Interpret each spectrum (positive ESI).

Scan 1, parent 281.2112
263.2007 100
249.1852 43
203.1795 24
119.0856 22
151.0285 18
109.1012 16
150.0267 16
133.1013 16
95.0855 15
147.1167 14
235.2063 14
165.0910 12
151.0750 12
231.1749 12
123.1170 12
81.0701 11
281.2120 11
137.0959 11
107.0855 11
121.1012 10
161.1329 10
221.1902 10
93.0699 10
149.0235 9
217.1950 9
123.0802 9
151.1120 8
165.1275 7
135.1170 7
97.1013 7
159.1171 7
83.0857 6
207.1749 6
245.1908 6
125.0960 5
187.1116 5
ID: Composition C17H29O3+; not identified further. RT 10.2 min.
Annotated peaks: 81.0701 C6H9+; 83.0857 C6H11+; 93.0699 C7H9+; 95.0855 C7H11+; 97.1013 C7H13+; 107.0855 C8H11+; 109.1012 C8H13+; 119.0856 C9H11+; 121.1012 C9H13+; 123.0802 C8H11O+; 123.1170 C9H15+; 125.0960 C8H13O+; 133.1013 C10H13+; 135.1170 C10H15+; 137.0959 C9H13O+; 147.1167 C11H15+; 151.0750 C9H11O2+; 151.1120 C10H15O+; 161.1329 C12H17+; 165.0910 C10H13O2+; 165.1275 C11H17O+; 203.1795 C15H23+; 207.1749 C14H23O+; 217.1950 C16H25+; 221.1902 C15H25O+; 231.1749 C16H23O+; 235.2063 C16H27O+; 245.1908 C17H25O+; 249.1852 C16H25O2+; 263.2007 C17H27O2+; 281.2120 C17H29O3+ precursor

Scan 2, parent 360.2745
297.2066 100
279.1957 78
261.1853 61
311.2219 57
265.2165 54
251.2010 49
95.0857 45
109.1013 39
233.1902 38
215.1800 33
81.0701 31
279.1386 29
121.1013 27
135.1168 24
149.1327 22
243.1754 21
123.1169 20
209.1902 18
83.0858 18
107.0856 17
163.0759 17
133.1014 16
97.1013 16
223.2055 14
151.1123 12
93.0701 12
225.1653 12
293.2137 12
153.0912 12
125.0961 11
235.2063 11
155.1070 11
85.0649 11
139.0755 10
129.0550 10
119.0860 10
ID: Ion C19H38NO5+, likely [M+NH4]+ of C19H34O5; structure open. RT 10.2 min.
Annotated peaks: 81.0701 C6H9+; 83.0858 C6H11+; 85.0649 C5H9O+; 93.0701 C7H9+; 95.0857 C7H11+; 97.1013 C7H13+; 107.0856 C8H11+; 109.1013 C8H13+; 119.0860 C9H11+; 121.1013 C9H13+; 123.1169 C9H15+; 125.0961 C8H13O+; 129.0550 C6H9O3+; 133.1014 C10H13+; 135.1168 C10H15+; 139.0755 C8H11O2+; 149.1327 C11H17+; 151.1123 C10H15O+; 153.0912 C9H13O2+; 155.1070 C9H15O2+; 163.0759 C10H11O2+; 209.1902 C14H25O+; 215.1800 C16H23+; 223.2055 C15H27O+; 233.1902 C16H25O+; 235.2063 C16H27O+; 243.1754 C17H23O+; 251.2010 C16H27O2+; 261.1853 C17H25O2+; 265.2165 C17H29O2+; 279.1957 C17H27O3+; 297.2066 C17H29O4+; 311.2219 C18H31O4+

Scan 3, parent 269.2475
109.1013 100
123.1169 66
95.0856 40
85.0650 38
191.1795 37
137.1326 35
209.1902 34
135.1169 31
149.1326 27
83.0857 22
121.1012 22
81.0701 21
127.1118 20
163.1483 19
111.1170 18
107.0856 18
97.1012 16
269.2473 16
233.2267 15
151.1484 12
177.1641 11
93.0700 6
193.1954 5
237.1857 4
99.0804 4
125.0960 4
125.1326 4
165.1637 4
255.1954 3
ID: Ion C17H33O2+, likely [M+H]+ of C17H32O2; structure open. RT 10.2 min.
Annotated peaks: 81.0701 C6H9+; 83.0857 C6H11+; 85.0650 C5H9O+; 93.0700 C7H9+; 95.0856 C7H11+; 97.1012 C7H13+; 99.0804 C6H11O+; 107.0856 C8H11+; 109.1013 C8H13+; 111.1170 C8H15+; 121.1012 C9H13+; 123.1169 C9H15+; 127.1118 C8H15O+; 135.1169 C10H15+; 137.1326 C10H17+; 151.1484 C11H19+; 191.1795 C14H23+; 193.1954 C14H25+; 209.1902 C14H25O+; 233.2267 C17H29+; 269.2473 C17H33O2+ precursor

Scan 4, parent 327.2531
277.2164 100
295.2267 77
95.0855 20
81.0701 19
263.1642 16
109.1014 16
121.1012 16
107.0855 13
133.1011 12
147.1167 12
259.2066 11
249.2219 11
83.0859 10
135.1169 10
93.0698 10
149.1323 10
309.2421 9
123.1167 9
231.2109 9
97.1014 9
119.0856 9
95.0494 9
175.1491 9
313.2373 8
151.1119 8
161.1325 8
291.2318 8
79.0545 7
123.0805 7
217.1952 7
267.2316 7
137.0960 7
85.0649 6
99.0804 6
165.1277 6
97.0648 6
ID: Ion C19H35O4+, likely [M+H]+ of C19H34O4; structure open. RT 10.3 min.
Annotated peaks: 79.0545 C6H7+; 81.0701 C6H9+; 83.0859 C6H11+; 85.0649 C5H9O+; 93.0698 C7H9+; 95.0494 C6H7O+; 95.0855 C7H11+; 97.0648 C6H9O+; 97.1014 C7H13+; 99.0804 C6H11O+; 107.0855 C8H11+; 109.1014 C8H13+; 119.0856 C9H11+; 121.1012 C9H13+; 123.0805 C8H11O+; 123.1167 C9H15+; 133.1011 C10H13+; 135.1169 C10H15+; 137.0960 C9H13O+; 147.1167 C11H15+; 149.1323 C11H17+; 151.1119 C10H15O+; 161.1325 C12H17+; 165.1277 C11H17O+; 175.1491 C13H19+; 217.1952 C16H25+; 231.2109 C17H27+; 249.2219 C17H29O+; 259.2066 C18H27O+; 267.2316 C17H31O2+; 277.2164 C18H29O2+; 291.2318 C19H31O2+; 295.2267 C18H31O3+; 309.2421 C19H33O3+; 313.2373 C18H33O4+

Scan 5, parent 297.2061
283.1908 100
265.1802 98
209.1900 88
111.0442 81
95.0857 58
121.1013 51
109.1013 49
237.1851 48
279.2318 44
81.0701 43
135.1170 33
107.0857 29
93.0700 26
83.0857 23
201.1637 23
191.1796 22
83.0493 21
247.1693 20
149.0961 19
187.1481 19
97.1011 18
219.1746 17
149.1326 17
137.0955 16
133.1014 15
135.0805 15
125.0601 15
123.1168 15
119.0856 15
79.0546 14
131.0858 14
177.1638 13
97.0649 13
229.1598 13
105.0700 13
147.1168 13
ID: Composition C17H29O4+; not identified further. RT 10.2 min.
Annotated peaks: 79.0546 C6H7+; 81.0701 C6H9+; 83.0493 C5H7O+; 83.0857 C6H11+; 93.0700 C7H9+; 95.0857 C7H11+; 97.0649 C6H9O+; 97.1011 C7H13+; 105.0700 C8H9+; 107.0857 C8H11+; 109.1013 C8H13+; 111.0442 C6H7O2+; 119.0856 C9H11+; 121.1013 C9H13+; 123.1168 C9H15+; 125.0601 C7H9O2+; 131.0858 C10H11+; 133.1014 C10H13+; 135.0805 C9H11O+; 135.1170 C10H15+; 137.0955 C9H13O+; 147.1168 C11H15+; 149.0961 C10H13O+; 149.1326 C11H17+; 177.1638 C13H21+; 187.1481 C14H19+; 191.1796 C14H23+; 201.1637 C15H21+; 209.1900 C14H25O+; 219.1746 C15H23O+; 229.1598 C16H21O+; 237.1851 C15H25O2+; 247.1693 C16H23O2+; 265.1802 C16H25O3+; 283.1908 C16H27O4+

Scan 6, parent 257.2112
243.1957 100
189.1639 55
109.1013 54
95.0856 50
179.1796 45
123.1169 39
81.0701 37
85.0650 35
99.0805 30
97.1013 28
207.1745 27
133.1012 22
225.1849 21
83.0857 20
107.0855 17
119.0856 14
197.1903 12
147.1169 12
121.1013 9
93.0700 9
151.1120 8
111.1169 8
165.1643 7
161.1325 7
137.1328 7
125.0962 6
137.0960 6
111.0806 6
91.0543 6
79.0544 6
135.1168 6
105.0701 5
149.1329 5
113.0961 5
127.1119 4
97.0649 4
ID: Composition C15H29O3+; not identified further. RT 10.2 min.
Annotated peaks: 79.0544 C6H7+; 81.0701 C6H9+; 83.0857 C6H11+; 85.0650 C5H9O+; 91.0543 C7H7+; 93.0700 C7H9+; 95.0856 C7H11+; 97.0649 C6H9O+; 97.1013 C7H13+; 99.0805 C6H11O+; 105.0701 C8H9+; 107.0855 C8H11+; 109.1013 C8H13+; 111.0806 C7H11O+; 111.1169 C8H15+; 113.0961 C7H13O+; 119.0856 C9H11+; 121.1013 C9H13+; 123.1169 C9H15+; 125.0962 C8H13O+; 127.1119 C8H15O+; 133.1012 C10H13+; 135.1168 C10H15+; 137.0960 C9H13O+; 137.1328 C10H17+; 161.1325 C12H17+; 165.1643 C12H21+; 179.1796 C13H23+; 189.1639 C14H21+; 197.1903 C13H25O+; 207.1745 C14H23O+; 225.1849 C14H25O2+; 243.1957 C14H27O3+

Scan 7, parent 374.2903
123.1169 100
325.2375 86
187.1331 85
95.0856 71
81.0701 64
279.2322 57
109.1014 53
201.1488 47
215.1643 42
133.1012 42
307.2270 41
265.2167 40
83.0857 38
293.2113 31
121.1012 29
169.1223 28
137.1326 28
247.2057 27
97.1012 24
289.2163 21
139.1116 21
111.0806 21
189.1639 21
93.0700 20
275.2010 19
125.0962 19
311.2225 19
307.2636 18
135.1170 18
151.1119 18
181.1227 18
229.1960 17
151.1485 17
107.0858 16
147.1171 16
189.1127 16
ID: Ion C20H40NO5+, likely [M+NH4]+ of C20H36O5; structure open. RT 10.3 min.
Annotated peaks: 81.0701 C6H9+; 83.0857 C6H11+; 93.0700 C7H9+; 95.0856 C7H11+; 97.1012 C7H13+; 107.0858 C8H11+; 109.1014 C8H13+; 111.0806 C7H11O+; 121.1012 C9H13+; 123.1169 C9H15+; 125.0962 C8H13O+; 133.1012 C10H13+; 135.1170 C10H15+; 137.1326 C10H17+; 139.1116 C9H15O+; 147.1171 C11H15+; 151.1119 C10H15O+; 151.1485 C11H19+; 169.1223 C10H17O2+; 181.1227 C11H17O2+; 187.1331 C10H19O3+; 189.1127 C9H17O4+; 189.1639 C14H21+; 201.1488 C11H21O3+; 215.1643 C12H23O3+; 229.1960 C17H25+; 247.2057 C17H27O+; 265.2167 C17H29O2+; 275.2010 C18H27O2+; 279.2322 C18H31O2+; 289.2163 C19H29O2+; 293.2113 C18H29O3+; 307.2270 C19H31O3+; 311.2225 C18H31O4+; 325.2375 C19H33O4+

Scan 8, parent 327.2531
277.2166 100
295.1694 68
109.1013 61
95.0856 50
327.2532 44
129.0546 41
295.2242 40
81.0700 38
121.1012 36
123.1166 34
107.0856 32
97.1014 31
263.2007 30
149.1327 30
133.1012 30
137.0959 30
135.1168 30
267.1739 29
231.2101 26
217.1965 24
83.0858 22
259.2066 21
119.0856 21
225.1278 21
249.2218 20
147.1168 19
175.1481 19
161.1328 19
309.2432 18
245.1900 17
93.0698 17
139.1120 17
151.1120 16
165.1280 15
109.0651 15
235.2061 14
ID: Composition C19H35O4+; not identified further. RT 10.2 min.
Annotated peaks: 81.0700 C6H9+; 83.0858 C6H11+; 93.0698 C7H9+; 95.0856 C7H11+; 97.1014 C7H13+; 107.0856 C8H11+; 109.0651 C7H9O+; 109.1013 C8H13+; 119.0856 C9H11+; 121.1012 C9H13+; 123.1166 C9H15+; 129.0546 C6H9O3+; 133.1012 C10H13+; 135.1168 C10H15+; 137.0959 C9H13O+; 139.1120 C9H15O+; 147.1168 C11H15+; 149.1327 C11H17+; 151.1120 C10H15O+; 161.1328 C12H17+; 165.1280 C11H17O+; 175.1481 C13H19+; 231.2101 C17H27+; 235.2061 C16H27O+; 245.1900 C17H25O+; 249.2218 C17H29O+; 259.2066 C18H27O+; 263.2007 C17H27O2+; 277.2166 C18H29O2+; 309.2432 C19H33O3+; 327.2532 C19H35O4+ precursor

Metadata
Source given for the study: environmental samples
Method: laboratory 1
Material: algae extract 5% in marine DOM
Extract: PPL solid-phase extraction
Title: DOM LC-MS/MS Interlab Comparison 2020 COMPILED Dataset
